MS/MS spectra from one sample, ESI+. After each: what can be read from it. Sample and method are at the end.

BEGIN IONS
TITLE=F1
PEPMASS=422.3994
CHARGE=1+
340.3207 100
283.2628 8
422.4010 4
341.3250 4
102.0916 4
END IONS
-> Ion formula C27H52NO2+; adduct and structure open. (p = 0.96). RT 15.0 min. CE 30.
Assigned peaks: 283.2628 C18H35O2+; 340.3207 C21H42NO2+ (C6H10 lost); 422.4010 precursor

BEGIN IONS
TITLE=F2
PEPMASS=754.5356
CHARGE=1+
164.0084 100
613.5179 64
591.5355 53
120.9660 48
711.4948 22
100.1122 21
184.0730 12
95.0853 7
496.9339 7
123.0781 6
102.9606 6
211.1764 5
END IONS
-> Ion formula C40H78NNaO8P+; adduct and structure open. (p = 0.97). RT 15.0 min. CE 30.
Assigned peaks: 95.0853 C7H11+; 100.1122 C6H14N+; 123.0781 C6H12NaO+; 164.0084 C2H8NNaO4P+

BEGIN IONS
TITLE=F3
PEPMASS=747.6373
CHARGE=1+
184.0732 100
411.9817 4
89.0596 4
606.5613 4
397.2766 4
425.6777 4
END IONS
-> Level 3: SM 37:0;O2 | C42H87N2O6P | [M+H]+. Sum composition; the individual chains are not resolved. RT 15.0 min. CE 30.
Assigned peaks: 184.0732 C5H15NO4P+

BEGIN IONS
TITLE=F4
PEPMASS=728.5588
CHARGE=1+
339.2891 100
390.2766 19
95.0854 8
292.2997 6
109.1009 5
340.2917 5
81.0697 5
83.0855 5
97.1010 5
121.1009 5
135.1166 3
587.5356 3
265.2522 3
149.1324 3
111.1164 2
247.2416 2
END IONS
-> Likely formula C41H78NO7P ([M+H]+, ion C41H79NO7P+). (p = 0.98). RT 15.0 min. CE 30.
Assigned peaks: 81.0697 C6H9+; 83.0855 C6H11+; 95.0854 C7H11+; 97.1010 C7H13+; 109.1009 C8H13+; 121.1009 C9H13+; 292.2997 C20H38N+; 339.2891 C21H39O3+; 390.2766 C20H41NO4P+

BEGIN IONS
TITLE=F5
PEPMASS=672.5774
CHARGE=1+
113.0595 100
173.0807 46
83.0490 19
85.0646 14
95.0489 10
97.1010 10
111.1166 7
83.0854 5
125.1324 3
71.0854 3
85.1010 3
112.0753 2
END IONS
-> Tentative composition C39H78NO7+. (p = 0.82). RT 15.0 min. CE 30.
Assigned peaks: 83.0490 C5H7O+; 83.0854 C6H11+; 85.0646 C5H9O+; 95.0489 C6H7O+; 97.1010 C7H13+; 111.1166 C8H15+; 113.0595 C6H9O2+; 173.0807 C8H13O4+

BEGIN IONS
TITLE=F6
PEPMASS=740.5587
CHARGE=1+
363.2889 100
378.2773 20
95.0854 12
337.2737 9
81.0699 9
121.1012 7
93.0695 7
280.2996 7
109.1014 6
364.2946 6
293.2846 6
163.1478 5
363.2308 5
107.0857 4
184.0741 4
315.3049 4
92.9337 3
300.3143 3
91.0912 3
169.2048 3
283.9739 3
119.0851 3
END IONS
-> Ion formula C42H79NO7P+; adduct and structure open. Class: Glycerophospholipids. (p = 1.00). RT 15.0 min. CE 30.
Assigned peaks: 81.0699 C6H9+; 93.0695 C7H9+; 95.0854 C7H11+; 107.0857 C8H11+; 109.1014 C8H13+; 121.1012 C9H13+; 163.1478 C12H19+; 280.2996 C19H38N+; 337.2737 C21H37O3+; 363.2308 C25H31O2+; 363.2889 C23H39O3+

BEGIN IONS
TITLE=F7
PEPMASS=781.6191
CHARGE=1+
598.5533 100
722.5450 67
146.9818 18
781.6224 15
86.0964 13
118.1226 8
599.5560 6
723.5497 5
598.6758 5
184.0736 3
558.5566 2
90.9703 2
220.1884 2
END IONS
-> Likely formula C43H87N2O6P ([M+Na]+, ion C43H87N2NaO6P+). Class: Sphingolipids. (p = 0.96). RT 15.1 min. CE 30.
Assigned peaks: 86.0964 C5H12N+; 118.1226 C6H16NO+; 146.9818 C2H5NaO4P+; 722.5450 C40H78NNaO6P+ (C3H9N lost); 781.6224 precursor

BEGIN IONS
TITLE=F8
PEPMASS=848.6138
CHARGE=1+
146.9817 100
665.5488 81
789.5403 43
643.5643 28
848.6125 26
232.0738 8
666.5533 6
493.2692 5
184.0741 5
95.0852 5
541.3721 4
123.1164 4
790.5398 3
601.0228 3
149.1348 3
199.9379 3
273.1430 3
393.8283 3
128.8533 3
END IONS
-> Tentative composition C47H88NNaO8P+. RT 15.1 min. CE 30.
Assigned peaks: 95.0852 C7H11+; 146.9817 C2H5NaO4P+; 493.2692 C25H43NaO6P+; 643.5643 C42H75O4+; 665.5488 C44H73O4+; 789.5403 C44H79NaO8P+ (C3H9N lost); 848.6125 precursor

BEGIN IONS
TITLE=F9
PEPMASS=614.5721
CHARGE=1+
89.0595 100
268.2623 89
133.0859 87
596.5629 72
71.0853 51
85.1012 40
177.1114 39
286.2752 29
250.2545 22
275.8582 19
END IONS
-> Likely formula C37H75NO5 ([M+H]+, ion C37H76NO5+). (p = 0.95). RT 15.1 min. CE 30.
Assigned peaks: 71.0853 C5H11+; 85.1012 C6H13+; 268.2623 C17H34NO+

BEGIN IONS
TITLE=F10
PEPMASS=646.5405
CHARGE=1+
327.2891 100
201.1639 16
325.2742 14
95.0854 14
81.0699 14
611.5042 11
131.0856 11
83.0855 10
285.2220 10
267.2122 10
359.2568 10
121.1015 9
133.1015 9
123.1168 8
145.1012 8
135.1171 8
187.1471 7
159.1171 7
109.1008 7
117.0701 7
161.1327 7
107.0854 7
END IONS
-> Lipid: DG 17:0_20:5 (C40H68O5, [M+NH4]+). RT 15.1 min. CE 30.
Assigned peaks: 81.0699 C6H9+; 83.0855 C6H11+; 95.0854 C7H11+; 107.0854 C8H11+; 109.1008 C8H13+; 117.0701 C9H9+; 121.1015 C9H13+; 123.1168 C9H15+; 131.0856 C10H11+; 133.1015 C10H13+; 135.1171 C10H15+; 145.1012 C11H13+; 159.1171 C12H15+; 161.1327 C12H17+; 187.1471 C14H19+; 201.1639 C15H21+; 327.2891 C20H39O3+; 359.2568 C23H35O3+

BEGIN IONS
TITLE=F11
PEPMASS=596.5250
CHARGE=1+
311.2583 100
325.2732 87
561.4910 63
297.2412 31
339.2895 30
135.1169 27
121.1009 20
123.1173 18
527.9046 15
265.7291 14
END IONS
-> Likely formula C36H66O5 ([M+NH4]+, ion C36H70NO5+). (p = 0.95). RT 15.1 min. CE 30.
Assigned peaks: 121.1009 C9H13+; 123.1173 C9H15+; 135.1169 C10H15+; 297.2412 C18H33O3+; 311.2583 C19H35O3+; 325.2732 C20H37O3+; 339.2895 C21H39O3+

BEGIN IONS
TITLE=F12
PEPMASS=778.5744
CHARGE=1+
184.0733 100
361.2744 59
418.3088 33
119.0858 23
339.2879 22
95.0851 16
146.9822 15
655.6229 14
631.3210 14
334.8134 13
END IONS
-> Ion formula C45H81NO7P+; adduct and structure open. (p = 0.93). RT 15.1 min. CE 30.
Assigned peaks: 95.0851 C7H11+; 119.0858 C9H11+; 184.0733 C5H15NO4P+; 339.2879 C21H39O3+; 418.3088 C29H40NO+

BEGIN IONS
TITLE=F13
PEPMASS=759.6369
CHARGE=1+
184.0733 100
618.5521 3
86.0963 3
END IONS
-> [M+H]+ of SM 38:1;O2, C43H87N2O6P. (p = 1.00). RT 15.2 min. CE 30.
Assigned peaks: 184.0733 C5H15NO4P+

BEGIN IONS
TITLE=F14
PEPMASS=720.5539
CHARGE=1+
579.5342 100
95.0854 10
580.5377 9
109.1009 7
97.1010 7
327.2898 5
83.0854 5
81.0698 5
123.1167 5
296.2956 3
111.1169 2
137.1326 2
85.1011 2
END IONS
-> Level 3: PE 34:0 | C39H78NO8P | [M+H]+. RT 15.2 min. CE 30.
Assigned peaks: 81.0698 C6H9+; 83.0854 C6H11+; 95.0854 C7H11+; 97.1010 C7H13+; 109.1009 C8H13+; 123.1167 C9H15+; 579.5342 C37H71O4+

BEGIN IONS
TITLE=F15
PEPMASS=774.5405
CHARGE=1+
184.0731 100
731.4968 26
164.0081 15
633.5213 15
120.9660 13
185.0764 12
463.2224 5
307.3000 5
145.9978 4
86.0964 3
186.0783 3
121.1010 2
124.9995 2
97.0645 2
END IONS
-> Ion formula C43H78NNaO7P+; adduct and structure open. This ion alone may not settle the call. (p = 0.97). RT 15.2 min. CE 30.
Assigned peaks: 164.0081 C2H8NNaO4P+; 463.2224 C23H37NaO6P+; 731.4968 C41H73NaO7P+ (C2H5N lost)

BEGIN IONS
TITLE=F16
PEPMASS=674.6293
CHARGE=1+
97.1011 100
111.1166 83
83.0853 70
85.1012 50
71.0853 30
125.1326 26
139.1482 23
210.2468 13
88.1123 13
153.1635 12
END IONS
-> Ion formula C40H84NO6+; adduct and structure open. This ion alone may not settle the call. (p = 0.91). RT 15.2 min. CE 30.
Assigned peaks: 71.0853 C5H11+; 83.0853 C6H11+; 85.1012 C6H13+; 97.1011 C7H13+; 111.1166 C8H15+; 125.1326 C9H17+; 139.1482 C10H19+; 153.1635 C11H21+

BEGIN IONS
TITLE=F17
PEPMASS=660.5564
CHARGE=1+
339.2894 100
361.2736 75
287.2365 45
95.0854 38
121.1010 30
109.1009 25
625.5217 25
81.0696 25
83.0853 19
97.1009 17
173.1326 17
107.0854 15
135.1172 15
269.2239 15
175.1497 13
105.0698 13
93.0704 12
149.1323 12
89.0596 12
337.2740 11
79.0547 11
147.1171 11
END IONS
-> Tentative composition C41H74NO5+. RT 15.2 min. CE 30.
Assigned peaks: 79.0547 C6H7+; 81.0696 C6H9+; 83.0853 C6H11+; 93.0704 C7H9+; 95.0854 C7H11+; 97.1009 C7H13+; 105.0698 C8H9+; 107.0854 C8H11+; 109.1009 C8H13+; 121.1010 C9H13+; 135.1172 C10H15+; 147.1171 C11H15+; 149.1323 C11H17+; 173.1326 C13H17+; 287.2365 C20H31O+; 337.2740 C21H37O3+; 339.2894 C21H39O3+; 361.2736 C23H37O3+

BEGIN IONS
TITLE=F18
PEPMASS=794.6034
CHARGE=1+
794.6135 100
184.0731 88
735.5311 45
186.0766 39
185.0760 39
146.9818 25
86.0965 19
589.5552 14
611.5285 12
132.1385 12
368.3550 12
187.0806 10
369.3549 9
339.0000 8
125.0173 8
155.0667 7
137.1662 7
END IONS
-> Ion formula C44H86NNaO7P+; adduct and structure open. This ion alone may not settle the call. (p = 0.96). RT 15.3 min. CE 30.
Assigned peaks: 86.0965 C5H12N+; 132.1385 C7H18NO+; 146.9818 C2H5NaO4P+; 155.0667 C6H12NaO3+; 186.0766 C8H12NO4+; 589.5552 C39H73O3+

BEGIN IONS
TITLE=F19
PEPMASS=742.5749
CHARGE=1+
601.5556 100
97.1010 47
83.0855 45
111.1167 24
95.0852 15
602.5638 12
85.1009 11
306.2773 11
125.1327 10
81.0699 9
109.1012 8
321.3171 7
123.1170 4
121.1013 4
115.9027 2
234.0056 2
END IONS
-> Tentative composition C42H81NO7P+. RT 15.3 min. CE 30.
Assigned peaks: 81.0699 C6H9+; 83.0855 C6H11+; 85.1009 C6H13+; 95.0852 C7H11+; 97.1010 C7H13+; 109.1012 C8H13+; 111.1167 C8H15+; 123.1170 C9H15+; 125.1327 C9H17+; 601.5556 C40H73O3+; 602.5638 C36H77NO3P+

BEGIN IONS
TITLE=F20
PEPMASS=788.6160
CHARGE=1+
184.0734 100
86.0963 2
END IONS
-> Likely formula C44H86NO8P ([M+H]+, ion C44H87NO8P+). Class: Glycerophospholipids. (p = 0.99). RT 15.4 min. CE 30.
Assigned peaks: 184.0734 C5H15NO4P+

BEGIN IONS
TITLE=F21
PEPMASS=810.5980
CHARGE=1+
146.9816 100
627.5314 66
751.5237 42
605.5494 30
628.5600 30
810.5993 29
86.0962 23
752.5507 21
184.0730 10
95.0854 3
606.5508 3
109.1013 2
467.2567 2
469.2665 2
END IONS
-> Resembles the [M+Na]+ spectrum of PC 34:1 (m/z 782.5670); the precursor differs by +C2H4. Likely C44H86NO8P, observed as [M+Na]+. Likely change: C2H4 more (chain two carbons longer, or two methyls). The formula is firmer than the structure. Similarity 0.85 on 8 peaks. RT 15.4 min. CE 30.
Assigned peaks: 86.0962 C5H12N+; 146.9816 C2H5NaO4P+; 605.5494 C39H73O4+; 627.5314 C39H72NaO4+; 751.5237 C41H77NaO8P+ (C3H9N lost); 810.5993 precursor

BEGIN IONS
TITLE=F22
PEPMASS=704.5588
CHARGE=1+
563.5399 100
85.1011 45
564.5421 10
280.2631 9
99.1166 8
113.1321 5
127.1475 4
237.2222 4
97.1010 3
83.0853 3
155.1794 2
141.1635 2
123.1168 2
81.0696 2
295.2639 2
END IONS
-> Ion formula C39H79NO7P+; adduct and structure open. (p = 0.97). RT 15.5 min. CE 30.
Assigned peaks: 85.1011 C6H13+; 99.1166 C7H15+; 113.1321 C8H17+; 280.2631 C18H34NO+; 563.5399 C37H71O3+

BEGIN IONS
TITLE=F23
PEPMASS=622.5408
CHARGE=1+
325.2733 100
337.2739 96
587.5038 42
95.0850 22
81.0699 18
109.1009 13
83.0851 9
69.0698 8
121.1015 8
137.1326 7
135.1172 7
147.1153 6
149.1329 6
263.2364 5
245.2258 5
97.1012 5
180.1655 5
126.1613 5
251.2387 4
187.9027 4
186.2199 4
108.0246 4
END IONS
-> Fragments are those of a diacylglycerol. Mass fits DG 17:1_18:2, C38H68O5, as [M+NH4]+. RT 15.5 min. CE 30.
Assigned peaks: 69.0698 C5H9+; 81.0699 C6H9+; 83.0851 C6H11+; 95.0850 C7H11+; 97.1012 C7H13+; 109.1009 C8H13+; 121.1015 C9H13+; 135.1172 C10H15+; 137.1326 C10H17+; 149.1329 C11H17+; 245.2258 C18H29+; 263.2364 C18H31O+; 325.2733 C20H37O3+; 337.2739 C21H37O3+; 587.5038 C38H67O4+ (H2O + NH3 lost)

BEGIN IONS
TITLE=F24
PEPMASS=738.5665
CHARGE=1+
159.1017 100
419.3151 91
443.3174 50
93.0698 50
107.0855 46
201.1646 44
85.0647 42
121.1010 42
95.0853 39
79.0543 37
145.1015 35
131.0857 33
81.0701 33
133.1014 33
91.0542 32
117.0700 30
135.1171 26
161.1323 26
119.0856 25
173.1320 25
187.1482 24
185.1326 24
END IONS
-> Tentative composition C46H76NO6+. RT 15.5 min. CE 30.
Assigned peaks: 79.0543 C6H7+; 81.0701 C6H9+; 85.0647 C5H9O+; 91.0542 C7H7+; 93.0698 C7H9+; 95.0853 C7H11+; 107.0855 C8H11+; 117.0700 C9H9+; 119.0856 C9H11+; 121.1010 C9H13+; 131.0857 C10H11+; 133.1014 C10H13+; 135.1171 C10H15+; 145.1015 C11H13+; 159.1017 C8H15O3+; 161.1323 C12H17+; 173.1320 C13H17+; 185.1326 C14H17+; 187.1482 C14H19+; 419.3151 C26H43O4+

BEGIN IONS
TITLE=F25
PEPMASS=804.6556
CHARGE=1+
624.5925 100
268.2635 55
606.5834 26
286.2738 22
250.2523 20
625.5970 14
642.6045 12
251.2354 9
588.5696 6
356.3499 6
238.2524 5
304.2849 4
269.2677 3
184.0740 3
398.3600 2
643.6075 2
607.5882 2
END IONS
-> [M+H]+ of HexCer 39:0;O4, C45H89NO10. (p = 0.99). RT 15.5 min. CE 30.
Assigned peaks: 238.2524 C16H32N+; 250.2523 C17H32N+; 268.2635 C17H34NO+; 286.2738 C17H36NO2+; 624.5925 C39H78NO4+

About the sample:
Source: Caenorhabditis elegans
Acquired on: Thermo Orbitrap ID-X Tribrid
Material: whole worms (day 1 adults)
Time: day 1 adult
Medium: NGM plates with OP50, 51 mM NaCl
Method: positive mode lipidomics, C18
Genotype: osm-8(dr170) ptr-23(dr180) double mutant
Run details: sample source: C.Elegans tissue
Project: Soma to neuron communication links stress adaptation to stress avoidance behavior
